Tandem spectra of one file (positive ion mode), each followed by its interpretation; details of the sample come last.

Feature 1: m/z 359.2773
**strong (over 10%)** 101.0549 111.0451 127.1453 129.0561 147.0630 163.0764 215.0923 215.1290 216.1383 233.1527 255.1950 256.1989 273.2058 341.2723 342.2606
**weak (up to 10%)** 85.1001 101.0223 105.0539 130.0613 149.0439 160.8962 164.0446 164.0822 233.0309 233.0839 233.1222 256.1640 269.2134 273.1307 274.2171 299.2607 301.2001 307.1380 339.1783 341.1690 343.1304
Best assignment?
Likely formula C20H38O5 ([M+H]+, ion C20H39O5+). Class: Fatty Acyls. tR 6.6 min.
Peak assignments: 85.1001 C6H13+; 101.0223 C4H5O3+; 105.0539 C4H9O3+; 111.0451 C6H7O2+; 129.0561 C6H9O3+; 149.0439 C5H9O5+; 163.0764 C10H11O2+; 215.1290 C11H19O4+; 255.1950 C15H27O3+; 269.2134 C16H29O3+ (C4H10O2 lost); 273.2058 C15H29O4+ (C5H10O lost); 299.2607 C18H35O3+ (C2H4O2 lost); 301.2001 C16H29O5+ (C4H10 lost); 341.2723 C20H37O4+ (H2O lost)

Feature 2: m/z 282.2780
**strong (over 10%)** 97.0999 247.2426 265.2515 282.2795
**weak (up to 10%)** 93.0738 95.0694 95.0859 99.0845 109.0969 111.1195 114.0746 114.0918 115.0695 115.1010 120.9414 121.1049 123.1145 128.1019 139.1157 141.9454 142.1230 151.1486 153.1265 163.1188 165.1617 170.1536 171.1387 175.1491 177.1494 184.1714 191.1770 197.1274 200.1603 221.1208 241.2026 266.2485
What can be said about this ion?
The ion is C18H36NO+. tR 7.2 min.
Peak assignments: 95.0859 C7H11+; 97.0999 C7H13+; 114.0918 C6H12NO+; 142.1230 C8H16NO+; 151.1486 C11H19+; 153.1265 C10H17O+; 170.1536 C10H20NO+; 184.1714 C11H22NO+ (C7H14 lost); 247.2426 C18H31+ (H2O + NH3 lost); 265.2515 C18H33O+ (NH3 lost); 266.2485 C17H32NO+ (CH4 lost); 282.2795 C18H36NO+ precursor

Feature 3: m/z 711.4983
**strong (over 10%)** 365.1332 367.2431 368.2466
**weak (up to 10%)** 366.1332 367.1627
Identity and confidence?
Likely formula C19H36O5 ([2M+Na]+, ion C38H72NaO10+). Class: Fatty Acyls. Another ion of the same compound would help confirm this. tR 6.3 min.
Peak assignments: 367.1627 C15H27O10+

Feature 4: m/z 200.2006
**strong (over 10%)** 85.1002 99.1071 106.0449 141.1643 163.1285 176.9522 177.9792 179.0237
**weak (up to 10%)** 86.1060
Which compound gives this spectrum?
The ion is C12H26NO+. tR 5.5 min.
Peak assignments: 85.1002 C6H13+; 141.1643 C10H21+ (C2H5NO lost)

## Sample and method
MS platform: maXis
Sample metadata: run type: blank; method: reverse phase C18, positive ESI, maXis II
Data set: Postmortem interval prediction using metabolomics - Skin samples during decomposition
